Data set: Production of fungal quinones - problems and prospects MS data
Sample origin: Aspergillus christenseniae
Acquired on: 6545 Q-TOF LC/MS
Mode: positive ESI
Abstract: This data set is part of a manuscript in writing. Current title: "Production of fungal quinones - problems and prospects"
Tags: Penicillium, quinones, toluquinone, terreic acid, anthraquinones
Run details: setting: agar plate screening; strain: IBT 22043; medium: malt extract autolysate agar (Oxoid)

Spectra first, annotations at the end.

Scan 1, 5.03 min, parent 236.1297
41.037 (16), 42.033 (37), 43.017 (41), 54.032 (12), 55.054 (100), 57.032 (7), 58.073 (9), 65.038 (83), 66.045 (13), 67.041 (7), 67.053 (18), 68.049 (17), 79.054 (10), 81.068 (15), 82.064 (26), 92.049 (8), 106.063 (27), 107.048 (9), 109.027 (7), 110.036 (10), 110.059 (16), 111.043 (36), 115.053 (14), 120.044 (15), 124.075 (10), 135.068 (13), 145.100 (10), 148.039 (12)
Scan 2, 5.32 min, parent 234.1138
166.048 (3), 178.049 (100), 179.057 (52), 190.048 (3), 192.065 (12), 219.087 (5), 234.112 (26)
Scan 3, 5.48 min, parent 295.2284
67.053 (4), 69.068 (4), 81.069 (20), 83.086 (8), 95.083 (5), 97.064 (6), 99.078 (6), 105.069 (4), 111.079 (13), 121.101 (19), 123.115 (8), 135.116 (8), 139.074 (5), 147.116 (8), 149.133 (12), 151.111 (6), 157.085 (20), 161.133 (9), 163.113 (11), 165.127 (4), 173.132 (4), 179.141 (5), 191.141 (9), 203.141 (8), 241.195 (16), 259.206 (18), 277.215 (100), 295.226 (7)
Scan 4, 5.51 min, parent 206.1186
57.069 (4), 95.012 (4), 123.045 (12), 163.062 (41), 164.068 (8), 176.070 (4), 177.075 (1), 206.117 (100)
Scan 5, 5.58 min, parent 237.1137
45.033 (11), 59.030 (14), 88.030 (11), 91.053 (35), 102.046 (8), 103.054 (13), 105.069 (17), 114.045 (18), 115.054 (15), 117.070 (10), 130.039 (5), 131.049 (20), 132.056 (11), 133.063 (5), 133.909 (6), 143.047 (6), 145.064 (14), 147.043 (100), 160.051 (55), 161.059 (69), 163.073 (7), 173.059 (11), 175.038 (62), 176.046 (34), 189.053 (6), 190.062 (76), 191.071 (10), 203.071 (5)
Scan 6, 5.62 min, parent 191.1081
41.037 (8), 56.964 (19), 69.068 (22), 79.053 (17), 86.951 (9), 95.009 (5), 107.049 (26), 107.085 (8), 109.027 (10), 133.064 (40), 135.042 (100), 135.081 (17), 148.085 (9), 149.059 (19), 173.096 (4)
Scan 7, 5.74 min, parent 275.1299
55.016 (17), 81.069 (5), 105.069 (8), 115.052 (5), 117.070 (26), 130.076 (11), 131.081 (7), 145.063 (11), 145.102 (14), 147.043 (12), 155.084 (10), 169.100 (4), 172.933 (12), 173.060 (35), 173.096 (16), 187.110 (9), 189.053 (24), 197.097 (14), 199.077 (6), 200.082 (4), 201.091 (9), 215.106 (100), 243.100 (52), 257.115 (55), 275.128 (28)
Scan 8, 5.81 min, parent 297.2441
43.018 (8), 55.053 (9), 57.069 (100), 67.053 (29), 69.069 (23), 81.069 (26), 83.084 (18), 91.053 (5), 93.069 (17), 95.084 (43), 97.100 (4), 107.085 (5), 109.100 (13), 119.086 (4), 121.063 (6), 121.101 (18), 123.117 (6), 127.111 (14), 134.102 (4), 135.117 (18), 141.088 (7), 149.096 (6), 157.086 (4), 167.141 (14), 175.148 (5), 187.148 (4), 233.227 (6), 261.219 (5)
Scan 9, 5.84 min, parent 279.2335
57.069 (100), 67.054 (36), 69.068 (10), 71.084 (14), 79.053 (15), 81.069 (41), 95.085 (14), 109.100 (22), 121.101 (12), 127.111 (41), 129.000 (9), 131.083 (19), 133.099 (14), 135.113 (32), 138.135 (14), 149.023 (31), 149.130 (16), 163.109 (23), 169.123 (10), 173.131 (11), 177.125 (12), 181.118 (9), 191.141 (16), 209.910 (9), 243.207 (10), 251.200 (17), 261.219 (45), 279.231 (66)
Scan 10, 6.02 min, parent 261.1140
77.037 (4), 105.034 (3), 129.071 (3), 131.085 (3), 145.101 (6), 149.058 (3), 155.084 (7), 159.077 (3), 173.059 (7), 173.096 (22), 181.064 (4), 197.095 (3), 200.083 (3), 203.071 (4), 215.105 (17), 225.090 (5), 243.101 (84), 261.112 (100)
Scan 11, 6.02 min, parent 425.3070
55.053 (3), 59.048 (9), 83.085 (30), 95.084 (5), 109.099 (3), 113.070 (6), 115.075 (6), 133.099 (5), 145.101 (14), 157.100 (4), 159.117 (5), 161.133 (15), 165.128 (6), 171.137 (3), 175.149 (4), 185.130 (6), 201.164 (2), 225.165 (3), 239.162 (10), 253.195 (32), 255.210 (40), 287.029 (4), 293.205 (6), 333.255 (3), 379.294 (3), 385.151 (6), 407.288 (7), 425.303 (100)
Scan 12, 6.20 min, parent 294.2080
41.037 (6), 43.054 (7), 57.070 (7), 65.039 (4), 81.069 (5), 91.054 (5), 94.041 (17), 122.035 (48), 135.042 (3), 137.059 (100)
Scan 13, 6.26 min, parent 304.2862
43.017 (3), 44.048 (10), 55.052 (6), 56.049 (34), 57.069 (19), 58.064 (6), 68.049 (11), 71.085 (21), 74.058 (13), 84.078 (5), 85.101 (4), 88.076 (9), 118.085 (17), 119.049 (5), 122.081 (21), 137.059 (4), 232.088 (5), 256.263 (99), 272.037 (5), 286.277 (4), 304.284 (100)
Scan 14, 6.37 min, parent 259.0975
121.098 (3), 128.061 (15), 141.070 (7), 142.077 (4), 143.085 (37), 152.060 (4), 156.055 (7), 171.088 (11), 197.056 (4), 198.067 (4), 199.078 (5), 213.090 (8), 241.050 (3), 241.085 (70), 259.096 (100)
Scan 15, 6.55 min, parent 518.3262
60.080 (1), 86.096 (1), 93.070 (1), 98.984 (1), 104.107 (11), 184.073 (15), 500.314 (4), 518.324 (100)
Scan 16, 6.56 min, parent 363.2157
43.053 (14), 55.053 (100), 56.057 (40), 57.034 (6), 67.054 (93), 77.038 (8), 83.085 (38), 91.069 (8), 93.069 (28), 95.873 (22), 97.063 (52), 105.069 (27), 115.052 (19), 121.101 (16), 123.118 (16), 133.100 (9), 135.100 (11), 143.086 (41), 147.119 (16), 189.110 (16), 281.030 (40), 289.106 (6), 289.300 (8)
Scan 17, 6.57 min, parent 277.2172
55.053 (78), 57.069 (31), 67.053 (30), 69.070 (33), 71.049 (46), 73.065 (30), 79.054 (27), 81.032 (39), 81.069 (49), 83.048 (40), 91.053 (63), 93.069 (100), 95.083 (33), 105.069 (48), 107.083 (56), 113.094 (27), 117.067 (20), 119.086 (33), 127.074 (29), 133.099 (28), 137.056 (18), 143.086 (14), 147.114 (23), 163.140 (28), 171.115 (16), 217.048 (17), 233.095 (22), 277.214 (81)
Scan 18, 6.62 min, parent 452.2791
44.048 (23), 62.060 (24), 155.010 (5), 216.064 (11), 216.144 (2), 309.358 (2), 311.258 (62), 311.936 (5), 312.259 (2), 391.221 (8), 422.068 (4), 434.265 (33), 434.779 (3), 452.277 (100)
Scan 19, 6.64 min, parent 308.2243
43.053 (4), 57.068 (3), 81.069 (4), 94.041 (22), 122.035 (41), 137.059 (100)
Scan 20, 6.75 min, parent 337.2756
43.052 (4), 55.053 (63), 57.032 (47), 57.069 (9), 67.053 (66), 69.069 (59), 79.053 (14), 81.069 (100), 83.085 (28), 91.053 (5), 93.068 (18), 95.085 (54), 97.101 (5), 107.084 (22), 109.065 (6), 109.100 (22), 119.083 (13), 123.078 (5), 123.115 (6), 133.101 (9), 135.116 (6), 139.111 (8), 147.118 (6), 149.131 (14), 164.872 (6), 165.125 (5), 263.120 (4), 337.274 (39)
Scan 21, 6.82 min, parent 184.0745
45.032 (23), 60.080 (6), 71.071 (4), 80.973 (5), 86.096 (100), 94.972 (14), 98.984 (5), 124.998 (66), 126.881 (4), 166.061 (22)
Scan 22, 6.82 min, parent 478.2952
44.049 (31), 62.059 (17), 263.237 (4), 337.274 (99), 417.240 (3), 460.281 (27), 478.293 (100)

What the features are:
1 (236.1297): Likely formula C13H17NO3 ([M+H]+, ion C13H18NO3+).
Assigned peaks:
- m/z 41.037 C3H5+
- m/z 42.033 C2H4N+
- m/z 43.017 C2H3O+
- m/z 54.032 C3H4N+
- m/z 55.054 C4H7+
- m/z 65.038 C5H5+
- m/z 67.053 C5H7+
- m/z 68.049 C4H6N+
- m/z 79.054 C6H7+
- m/z 82.064 C5H8N+
- m/z 92.049 C6H6N+
- m/z 107.048 C7H7O+
- m/z 109.027 C6H5O2+
- m/z 110.036 C6H6O2+•
- m/z 110.059 C6H8NO+
- m/z 111.043 C6H7O2+
- m/z 115.053 C9H7+
- m/z 120.044 C7H6NO+
- m/z 124.075 C7H10NO+
- m/z 145.100 C11H13+ (loss of C2H5NO3)
- m/z 148.039 C8H6NO2+ (loss of C5H12O)
2 (234.1138): Likely formula C13H15NO3 ([M+H]+, ion C13H16NO3+).
Structure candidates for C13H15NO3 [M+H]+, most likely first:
- CC(C)=CCc1c(O)cc2c(c1O)CNC2=O (in silico), p=11%
- something else, p=89%
Assigned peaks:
- m/z 178.049 C9H8NO3+ (loss of C4H8)
- m/z 179.057 C9H9NO3+•
- m/z 192.065 C10H10NO3+ (loss of C3H6)
- m/z 234.112 C13H16NO3+ precursor
3 (295.2284): Ion formula C18H31O3+; adduct and structure open.
Assigned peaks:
- m/z 67.053 C5H7+
- m/z 81.069 C6H9+
- m/z 97.064 C6H9O+
- m/z 111.079 C7H11O+
- m/z 121.101 C9H13+
- m/z 123.115 C9H15+
- m/z 135.116 C10H15+
- m/z 139.074 C8H11O2+
- m/z 147.116 C11H15+
- m/z 151.111 C10H15O+
- m/z 157.085 C8H13O3+
- m/z 179.141 C12H19O+
- m/z 191.141 C13H19O+
- m/z 277.215 C18H29O2+ (loss of H2O)
- m/z 295.226 C18H31O3+ precursor
4 (206.1186): Ion formula C12H16NO2+; adduct and structure open.
Assigned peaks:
- m/z 57.069 C4H9+
- m/z 95.012 C5H3O2+
- m/z 163.062 C9H9NO2+•
- m/z 176.070 C10H10NO2+ (loss of C2H6)
- m/z 206.117 C12H16NO2+ precursor
5 (237.1137): Likely formula C13H16O4 ([M+H]+, ion C13H17O4+).
Assigned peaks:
- m/z 45.033 C2H5O+
- m/z 88.030 C7H4+•
- m/z 91.053 C7H7+
- m/z 103.054 C8H7+
- m/z 105.069 C8H9+
- m/z 114.045 C9H6+•
- m/z 115.054 C9H7+
- m/z 117.070 C9H9+
- m/z 131.049 C9H7O+
- m/z 132.056 C9H8O+•
- m/z 133.063 C9H9O+
- m/z 143.047 C10H7O+ (loss of C3H10O3)
- m/z 145.064 C10H9O+ (loss of C3H8O3)
- m/z 147.043 C9H7O2+ (loss of C4H10O2)
- m/z 160.051 C10H8O2+•
- m/z 161.059 C10H9O2+ (loss of C3H8O2)
- m/z 163.073 C10H11O2+ (loss of C3H6O2)
- m/z 173.059 C11H9O2+ (loss of C2H8O2)
- m/z 175.038 C10H7O3+ (loss of C3H10O)
- m/z 176.046 C10H8O3+•
- m/z 189.053 C11H9O3+ (loss of C2H8O)
- m/z 190.062 C11H10O3+•
6 (191.1081): Ion formula C12H15O2+; adduct and structure open.
Assigned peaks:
- m/z 79.053 C6H7+
- m/z 107.049 C7H7O+ (loss of C5H8O)
- m/z 107.085 C8H11+ (loss of C4H4O2)
- m/z 109.027 C6H5O2+ (loss of C6H10)
- m/z 133.064 C9H9O+ (loss of C3H6O)
- m/z 135.042 C8H7O2+ (loss of C4H8)
- m/z 149.059 C9H9O2+ (loss of C3H6)
7 (275.1299): Ion formula C16H19O4+; adduct and structure open.
Assigned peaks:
- m/z 81.069 C6H9+
- m/z 105.069 C8H9+
- m/z 117.070 C9H9+
- m/z 130.076 C10H10+•
- m/z 145.063 C10H9O+
- m/z 147.043 C9H7O2+
- m/z 155.084 C12H11+
- m/z 187.110 C13H15O+ (loss of C3H4O3)
- m/z 189.053 C11H9O3+ (loss of C5H10O)
- m/z 215.106 C14H15O2+ (loss of C2H4O2)
- m/z 243.100 C15H15O3+ (loss of CH4O)
- m/z 257.115 C16H17O3+ (loss of H2O)
- m/z 275.128 C16H19O4+ precursor
8 (297.2441): Ion formula C18H33O3+; adduct and structure open.
Assigned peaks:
- m/z 43.018 C2H3O+
- m/z 55.053 C4H7+
- m/z 57.069 C4H9+
- m/z 67.053 C5H7+
- m/z 69.069 C5H9+
- m/z 81.069 C6H9+
- m/z 83.084 C6H11+
- m/z 91.053 C7H7+
- m/z 93.069 C7H9+
- m/z 95.084 C7H11+
- m/z 107.085 C8H11+
- m/z 109.100 C8H13+
- m/z 121.063 C8H9O+
- m/z 121.101 C9H13+
- m/z 123.117 C9H15+
- m/z 127.111 C8H15O+
- m/z 135.117 C10H15+
- m/z 149.096 C10H13O+
- m/z 167.141 C11H19O+
- m/z 261.219 C18H29O+ (loss of 2 H2O)
9 (279.2335): Ion formula C18H31O2+; adduct and structure open.
Assigned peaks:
- m/z 57.069 C4H9+
- m/z 67.054 C5H7+
- m/z 71.084 C5H11+
- m/z 79.053 C6H7+
- m/z 81.069 C6H9+
- m/z 95.085 C7H11+
- m/z 109.100 C8H13+
- m/z 127.111 C8H15O+
- m/z 133.099 C10H13+
- m/z 177.125 C12H17O+
- m/z 191.141 C13H19O+ (loss of C5H12O)
- m/z 251.200 C16H27O2+ (loss of C2H4)
- m/z 261.219 C18H29O+ (loss of H2O)
- m/z 279.231 C18H31O2+ precursor
10 (261.1140): Likely formula C15H16O4 ([M+H]+, ion C15H17O4+).
Assigned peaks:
- m/z 77.037 C6H5+
- m/z 145.101 C11H13+
- m/z 155.084 C12H11+
- m/z 173.059 C11H9O2+ (loss of C4H8O2)
- m/z 173.096 C12H13O+ (loss of C3H4O3)
- m/z 181.064 C13H9O+ (loss of C2H8O3)
- m/z 215.105 C14H15O2+ (loss of CH2O2)
- m/z 225.090 C15H13O2+ (loss of 2 H2O)
- m/z 243.101 C15H15O3+ (loss of H2O)
- m/z 261.112 C15H17O4+ precursor
11 (425.3070): Ion formula C28H41O3+; adduct and structure open.
Assigned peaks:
- m/z 55.053 C4H7+
- m/z 59.048 C3H7O+
- m/z 83.085 C6H11+
- m/z 95.084 C7H11+
- m/z 115.075 C6H11O2+
- m/z 145.101 C11H13+
- m/z 157.100 C12H13+
- m/z 159.117 C12H15+
- m/z 171.137 C10H19O2+
- m/z 239.162 C14H23O3+
- m/z 255.210 C19H27+
- m/z 333.255 C25H33+ (loss of C3H8O3)
- m/z 425.303 C28H41O3+ precursor
12 (294.2080): Ion formula C17H28NO3+; adduct and structure open. Likely class: Phenols.
Assigned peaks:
- m/z 41.037 C3H5+
- m/z 43.054 C3H7+
- m/z 57.070 C4H9+
- m/z 81.069 C6H9+
- m/z 91.054 C7H7+
- m/z 94.041 C6H6O+•
- m/z 122.035 C7H6O2+•
- m/z 137.059 C8H9O2+
13 (304.2862): Ion formula C17H38NO3+; adduct and structure open. Likely class: Organonitrogen compounds.
Assigned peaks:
- m/z 44.048 C2H6N+
- m/z 56.049 C3H6N+
- m/z 57.069 C4H9+
- m/z 58.064 C3H8N+
- m/z 68.049 C4H6N+
- m/z 71.085 C5H11+
- m/z 88.076 C4H10NO+
- m/z 118.085 C5H12NO2+
- m/z 122.081 C4H12NO3+
- m/z 256.263 C16H34NO+ (loss of CH4O2)
- m/z 304.284 C17H38NO3+ precursor
14 (259.0975): Ion formula C15H15O4+; adduct and structure open.
Assigned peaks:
- m/z 128.061 C10H8+•
- m/z 143.085 C11H11+
- m/z 213.090 C14H13O2+ (loss of CH2O2)
- m/z 241.085 C15H13O3+ (loss of H2O)
- m/z 259.096 C15H15O4+ precursor
15 (518.3262): [M+H]+ of LPC 18:3, C26H48NO7P (rule-based lipid annotation). Double-bond position and branching are not determined.
Assigned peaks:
- m/z 60.080 C3H10N+
- m/z 86.096 C5H12N+
- m/z 93.070 C7H9+
- m/z 98.984 H4O4P+
- m/z 104.107 C5H14NO+
- m/z 184.073 C5H15NO4P+
- m/z 518.324 C26H49NO7P+ precursor
16 (363.2157): Ion formula C19H32NaO5+; adduct and structure open. This ion alone may not settle the call.
Assigned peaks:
- m/z 43.053 C3H7+
- m/z 55.053 C4H7+
- m/z 57.034 C3H5O+
- m/z 67.054 C5H7+
- m/z 77.038 C6H5+
- m/z 83.085 C6H11+
- m/z 93.069 C7H9+
- m/z 105.069 C8H9+
- m/z 121.101 C9H13+
- m/z 133.100 C10H13+
- m/z 135.100 C6H15O3+
- m/z 189.110 C9H17O4+
17 (277.2172): Ion formula C18H29O2+; adduct and structure open.
Assigned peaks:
- m/z 55.053 C4H7+
- m/z 57.069 C4H9+
- m/z 67.053 C5H7+
- m/z 69.070 C5H9+
- m/z 71.049 C4H7O+
- m/z 73.065 C4H9O+
- m/z 79.054 C6H7+
- m/z 81.069 C6H9+
- m/z 83.048 C5H7O+
- m/z 91.053 C7H7+
- m/z 93.069 C7H9+
- m/z 105.069 C8H9+
- m/z 113.094 C7H13O+
- m/z 119.086 C9H11+
- m/z 127.074 C7H11O2+
- m/z 133.099 C10H13+
- m/z 277.214 C18H29O2+ precursor
18 (452.2791): Level 3: LPE 16:1 | C21H42NO7P | [M+H]+.
Assigned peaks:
- m/z 44.048 C2H6N+
- m/z 62.060 C2H8NO+
- m/z 391.221 C19H36O6P+ (loss of C2H7NO)
- m/z 434.265 C21H41NO6P+ (loss of H2O)
- m/z 452.277 C21H43NO7P+ precursor
19 (308.2243): Neutral formula C18H29NO3 ([M+H]+); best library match Dihydrocapsaicin, SMILES C(CCCCC(C)C)CC(=O)NCc1ccc(O)c(OC)c1. The isomer n-vanillyldecanamide (CCCCCCCCCC(=O)NCc1ccc(O)c(OC)c1) fits about as well.
Assigned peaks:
- m/z 43.053 C3H7+
- m/z 81.069 C6H9+
- m/z 94.041 C6H6O+•
- m/z 122.035 C7H6O2+•
- m/z 137.059 C8H9O2+
20 (337.2756): Ion formula C21H37O3+; adduct and structure open. Possibly formed in the source.
Assigned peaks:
- m/z 55.053 C4H7+
- m/z 57.032 C3H5O+
- m/z 57.069 C4H9+
- m/z 67.053 C5H7+
- m/z 69.069 C5H9+
- m/z 79.053 C6H7+
- m/z 81.069 C6H9+
- m/z 83.085 C6H11+
- m/z 91.053 C7H7+
- m/z 93.068 C7H9+
- m/z 95.085 C7H11+
- m/z 97.101 C7H13+
- m/z 107.084 C8H11+
- m/z 109.065 C7H9O+
- m/z 109.100 C8H13+
- m/z 135.116 C10H15+
- m/z 139.111 C9H15O+
- m/z 149.131 C11H17+
- m/z 165.125 C11H17O+
- m/z 337.274 C21H37O3+ precursor
21 (184.0745): Ion formula C5H15NO4P+; adduct and structure open. Possibly formed in the source.
Assigned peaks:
- m/z 60.080 C3H10N+
- m/z 80.973 H2O3P+
- m/z 86.096 C5H12N+ (loss of H3PO4)
- m/z 98.984 H4O4P+ (loss of C5H11N)
- m/z 124.998 C2H6O4P+ (loss of C3H9N)
- m/z 166.061 C5H13NO3P+ (loss of H2O)
22 (478.2952): Fragments are those of a lysophosphatidylethanolamine. Mass fits LPE 18:2, C23H44NO7P, as [M+H]+.
Assigned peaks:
- m/z 44.049 C2H6N+
- m/z 62.059 C2H8NO+
- m/z 460.281 C23H43NO6P+ (loss of H2O)
- m/z 478.293 C23H45NO7P+ precursor
